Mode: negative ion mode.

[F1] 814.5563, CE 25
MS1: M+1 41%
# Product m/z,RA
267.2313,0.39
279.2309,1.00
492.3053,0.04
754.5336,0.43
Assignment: Lipid: PC 17:1_18:2 (C43H80NO8P, [M+HCOO]-). Double-bond positions are not determined. Retention time: 8.7 min.
Peak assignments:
267.2313 = C17H31O2-
279.2309 = C18H31O2-
492.3053 = C24H47NO7P-
754.5336 = C42H77NO8P- (loss of C2H4O2)

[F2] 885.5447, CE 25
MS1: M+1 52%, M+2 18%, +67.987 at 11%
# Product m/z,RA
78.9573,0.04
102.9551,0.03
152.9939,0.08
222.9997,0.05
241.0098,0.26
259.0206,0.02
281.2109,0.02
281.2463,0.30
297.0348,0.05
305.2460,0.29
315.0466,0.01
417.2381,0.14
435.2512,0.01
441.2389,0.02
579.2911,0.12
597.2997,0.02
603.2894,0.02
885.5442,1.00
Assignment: Level 3: PI 18:1_20:3 | C47H83O13P | [M-H]-. Retention time: 8.4 min.
Peak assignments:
152.9939 = C3H6O5P-
222.9997 = C6H8O7P-
241.0098 = C6H10O8P-
259.0206 = C6H12O9P-
281.2109 = C17H29O3-
281.2463 = C18H33O2-
297.0348 = C9H14O9P-
305.2460 = C20H33O2-
315.0466 = C9H16O10P-
417.2381 = C21H38O6P-
435.2512 = C28H35O4-
579.2911 = C27H48O11P-
597.2997 = C27H50O12P-
603.2894 = C29H48O11P-
885.5442 = C47H82O13P- (precursor)

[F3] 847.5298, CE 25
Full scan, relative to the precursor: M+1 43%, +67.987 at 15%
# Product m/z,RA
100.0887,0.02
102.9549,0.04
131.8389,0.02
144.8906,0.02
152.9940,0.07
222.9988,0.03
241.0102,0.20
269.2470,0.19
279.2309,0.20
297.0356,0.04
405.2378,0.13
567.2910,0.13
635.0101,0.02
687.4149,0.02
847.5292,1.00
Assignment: Level 3: PI 17:0_18:2 | C44H81O13P | [M-H]-. Retention time: 8.6 min.
Peak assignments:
152.9940 = C3H6O5P-
222.9988 = C6H8O7P-
241.0102 = C6H10O8P-
269.2470 = C17H33O2-
279.2309 = C18H31O2-
297.0356 = C9H14O9P-
405.2378 = C20H38O6P-
567.2910 = C26H48O11P-
847.5292 = C44H80O13P- (precursor)

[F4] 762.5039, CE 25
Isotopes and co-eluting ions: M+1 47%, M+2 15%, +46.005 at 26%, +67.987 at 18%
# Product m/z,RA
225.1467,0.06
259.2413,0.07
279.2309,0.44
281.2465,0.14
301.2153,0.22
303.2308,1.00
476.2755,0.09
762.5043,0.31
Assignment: phosphatidylethanolamine; PE 18:2_20:4; C43H74NO8P; [M-H]-. Retention time: 8.6 min.
Peak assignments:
259.2413 = C19H31-
279.2309 = C18H31O2-
281.2465 = C18H33O2-
301.2153 = C20H29O2-
303.2308 = C20H31O2-
476.2755 = C23H43NO7P-
762.5043 = C43H73NO8P- (precursor)

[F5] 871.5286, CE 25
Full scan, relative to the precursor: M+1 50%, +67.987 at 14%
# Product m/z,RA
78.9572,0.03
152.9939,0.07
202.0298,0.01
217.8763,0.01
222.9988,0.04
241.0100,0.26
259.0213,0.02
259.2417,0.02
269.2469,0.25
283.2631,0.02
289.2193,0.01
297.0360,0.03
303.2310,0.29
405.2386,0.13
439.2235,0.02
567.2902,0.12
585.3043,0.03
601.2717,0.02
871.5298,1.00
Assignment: Head-group and chain ions give phosphatidylinositol: PI 17:0_20:4, C46H81O13P, [M-H]-. Chain lengths come from the fragments; sn-positions and double-bond positions are open. Retention time: 8.5 min.
Peak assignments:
152.9939 = C3H6O5P-
222.9988 = C6H8O7P-
241.0100 = C6H10O8P-
259.0213 = C6H12O9P-
259.2417 = C19H31-
269.2469 = C17H33O2-
283.2631 = C18H35O2-
297.0360 = C9H14O9P-
303.2310 = C20H31O2-
405.2386 = C20H38O6P-
567.2902 = C26H48O11P-
601.2717 = C29H46O11P-
871.5298 = C46H80O13P- (precursor)

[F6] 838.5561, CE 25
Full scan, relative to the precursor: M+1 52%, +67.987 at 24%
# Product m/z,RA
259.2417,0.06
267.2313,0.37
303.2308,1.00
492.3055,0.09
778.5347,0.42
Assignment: Head-group and chain ions give phosphatidylcholine: PC 17:1_20:4, C45H80NO8P, [M+HCOO]-. Retention time: 8.5 min.
Peak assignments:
259.2417 = C19H31-
267.2313 = C17H31O2-
303.2308 = C20H31O2-
492.3055 = C24H47NO7P-
778.5347 = C44H77NO8P- (loss of C2H4O2)

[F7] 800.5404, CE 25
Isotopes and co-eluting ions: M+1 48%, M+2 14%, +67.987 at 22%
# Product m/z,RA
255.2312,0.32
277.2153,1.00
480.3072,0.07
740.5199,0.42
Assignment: Lipid: PC 16:0_18:3 (C42H78NO8P, [M+HCOO]-). Double-bond positions are not determined. Retention time: 8.6 min.
Peak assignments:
255.2312 = C16H31O2-
277.2153 = C18H29O2-
480.3072 = C23H47NO7P-
740.5199 = C41H75NO8P- (loss of C2H4O2)

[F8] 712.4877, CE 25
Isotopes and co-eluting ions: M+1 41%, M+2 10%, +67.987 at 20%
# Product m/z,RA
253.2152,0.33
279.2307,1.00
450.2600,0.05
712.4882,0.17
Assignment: Lipid: PE 16:1_18:2 (C39H72NO8P, [M-H]-). Retention time: 8.5 min.
Peak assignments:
253.2152 = C16H29O2-
279.2307 = C18H31O2-
450.2600 = C21H41NO7P-
712.4882 = C39H71NO8P- (precursor)

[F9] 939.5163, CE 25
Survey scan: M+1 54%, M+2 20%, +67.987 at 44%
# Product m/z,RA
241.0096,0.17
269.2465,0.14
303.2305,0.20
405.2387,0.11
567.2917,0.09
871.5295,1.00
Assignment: Lipid PI 37:4 (C46H81O13P, [M-H+HCOONa]-); chains and positions are not fixed. Another ion of the same compound would help confirm this. Retention time: 8.5 min.
Peak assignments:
269.2465 = C17H33O2-
303.2305 = C20H31O2-
871.5295 = C46H80O13P- (loss of CHNaO2)

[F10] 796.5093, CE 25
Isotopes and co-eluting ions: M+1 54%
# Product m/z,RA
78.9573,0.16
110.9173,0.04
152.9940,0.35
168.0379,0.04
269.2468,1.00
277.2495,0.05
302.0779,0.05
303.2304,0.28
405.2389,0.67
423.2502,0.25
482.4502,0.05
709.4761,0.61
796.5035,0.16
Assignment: Lipid: PS 17:0_20:4 (C43H76NO10P, [M-H]-). Double-bond positions are not determined. Retention time: 8.6 min.
Peak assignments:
152.9940 = C3H6O5P-
269.2468 = C17H33O2-
302.0779 = C12H17NO6P-
303.2304 = C20H31O2-
405.2389 = C20H38O6P-
423.2502 = C27H35O4-
709.4761 = C40H70O8P- (loss of C3H5NO2)
796.5035 = C43H75NO10P- (precursor)

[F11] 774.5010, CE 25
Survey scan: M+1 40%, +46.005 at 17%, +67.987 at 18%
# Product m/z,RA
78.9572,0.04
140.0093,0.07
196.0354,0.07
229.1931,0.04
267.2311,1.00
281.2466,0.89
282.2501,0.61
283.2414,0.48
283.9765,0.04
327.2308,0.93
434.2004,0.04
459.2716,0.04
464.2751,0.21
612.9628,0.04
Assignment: PE 17:1_22:6, C44H74NO8P, [M-H]-; phosphatidylethanolamine by its class-specific fragments. Retention time: 8.5 min.
Peak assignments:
267.2311 = C17H31O2-
281.2466 = C18H33O2-
283.2414 = C21H31-
327.2308 = C22H31O2-
464.2751 = C22H43NO7P-

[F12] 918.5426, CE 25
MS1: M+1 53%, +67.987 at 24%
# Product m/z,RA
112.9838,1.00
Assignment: The ion is C48H82NNaO12P-. Another ion of the same compound would help confirm this. Retention time: 8.7 min.
Peak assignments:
112.9838 = C2H2NaO4-

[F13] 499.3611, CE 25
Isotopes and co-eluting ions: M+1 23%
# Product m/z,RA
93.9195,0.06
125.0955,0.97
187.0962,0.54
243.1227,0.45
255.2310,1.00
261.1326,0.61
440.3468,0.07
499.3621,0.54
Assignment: The ion is C28H51O7-. Retention time: 8.6 min.
Peak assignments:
125.0955 = C8H13O-
187.0962 = C9H15O4-
243.1227 = C12H19O5-
255.2310 = C16H31O2-
261.1326 = C12H21O6-
499.3621 = C28H51O7- (precursor)

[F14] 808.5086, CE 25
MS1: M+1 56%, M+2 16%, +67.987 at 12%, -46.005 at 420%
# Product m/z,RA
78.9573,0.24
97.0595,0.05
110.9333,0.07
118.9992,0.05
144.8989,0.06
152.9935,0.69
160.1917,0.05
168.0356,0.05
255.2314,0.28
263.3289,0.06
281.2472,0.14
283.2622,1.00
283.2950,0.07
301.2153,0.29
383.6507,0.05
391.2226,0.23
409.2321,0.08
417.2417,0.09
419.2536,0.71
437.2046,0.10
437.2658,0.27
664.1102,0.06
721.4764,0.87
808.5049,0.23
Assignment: Level 3: PS 18:0_20:5 | C44H76NO10P | [M-H]-. Retention time: 8.5 min.
Peak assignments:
255.2314 = C16H31O2-
281.2472 = C18H33O2-
283.2622 = C18H35O2-
301.2153 = C20H29O2-
391.2226 = C19H36O6P-
409.2321 = C19H38O7P-
417.2417 = C28H33O3-
419.2536 = C21H40O6P-
437.2658 = C28H37O4-
721.4764 = C41H70O8P- (loss of C3H5NO2)
808.5049 = C44H75NO10P- (precursor)

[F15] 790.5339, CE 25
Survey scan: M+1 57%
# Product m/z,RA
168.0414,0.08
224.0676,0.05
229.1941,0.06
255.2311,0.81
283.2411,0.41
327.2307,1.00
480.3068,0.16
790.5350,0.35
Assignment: The ion is C45H77NO8P-. Likely class: Glycerophospholipids. Retention time: 8.7 min.
Peak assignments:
168.0414 = C4H11NO4P-
224.0676 = C7H15NO5P-
229.1941 = C17H25-
255.2311 = C16H31O2-
283.2411 = C21H31-
327.2307 = C22H31O2-
790.5350 = C45H77NO8P- (precursor)

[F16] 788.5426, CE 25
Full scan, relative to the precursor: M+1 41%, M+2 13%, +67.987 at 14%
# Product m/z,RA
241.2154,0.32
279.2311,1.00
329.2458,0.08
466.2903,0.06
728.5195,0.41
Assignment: phosphatidylcholine; PC 15:0_18:2; C41H78NO8P; [M+HCOO]-. Retention time: 8.6 min.
Peak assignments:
241.2154 = C15H29O2-
279.2311 = C18H31O2-
329.2458 = C22H33O2-
466.2903 = C22H45NO7P-
728.5195 = C40H75NO8P- (loss of C2H4O2)

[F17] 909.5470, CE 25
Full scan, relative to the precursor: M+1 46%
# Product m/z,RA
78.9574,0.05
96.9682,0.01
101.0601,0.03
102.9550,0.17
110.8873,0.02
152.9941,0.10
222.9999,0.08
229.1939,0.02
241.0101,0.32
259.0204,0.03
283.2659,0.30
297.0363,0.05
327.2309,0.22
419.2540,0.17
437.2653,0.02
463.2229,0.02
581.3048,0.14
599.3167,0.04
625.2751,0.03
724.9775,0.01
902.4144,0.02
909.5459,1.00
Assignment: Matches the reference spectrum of PI 40:6: C49H83O13P, ion [M-H]-. Class: phosphatidylinositol. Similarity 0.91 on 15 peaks. Retention time: 8.7 min.
Peak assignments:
152.9941 = C3H6O5P-
222.9999 = C6H8O7P-
229.1939 = C17H25-
241.0101 = C6H10O8P-
259.0204 = C6H12O9P-
297.0363 = C9H14O9P-
327.2309 = C22H31O2-
419.2540 = C21H40O6P-
909.5459 = C49H82O13P- (precursor)

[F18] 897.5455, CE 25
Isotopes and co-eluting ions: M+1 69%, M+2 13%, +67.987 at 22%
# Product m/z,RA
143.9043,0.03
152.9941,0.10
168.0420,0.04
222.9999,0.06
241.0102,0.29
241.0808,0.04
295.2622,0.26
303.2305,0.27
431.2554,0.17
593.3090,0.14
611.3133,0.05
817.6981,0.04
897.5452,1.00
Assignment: Head-group and chain ions give phosphatidylinositol: PI 19:1_20:4, C48H83O13P, [M-H]-. Retention time: 8.5 min.
Peak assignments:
152.9941 = C3H6O5P-
168.0420 = C8H8O4-•
222.9999 = C6H8O7P-
241.0102 = C6H10O8P-
295.2622 = C19H35O2-
303.2305 = C20H31O2-
431.2554 = C29H35O3-
897.5452 = C48H82O13P- (precursor)

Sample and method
Organism or sample type: Mus musculus
Instrument: Thermo Q Exactive Plus Orbitrap
This injection: genotype: LBP overexpression knock-in (LBP KI/KI); time: 16 weeks; method: negative mode, reversed phase C18; material: liver; treatment: normal diet
Dataset: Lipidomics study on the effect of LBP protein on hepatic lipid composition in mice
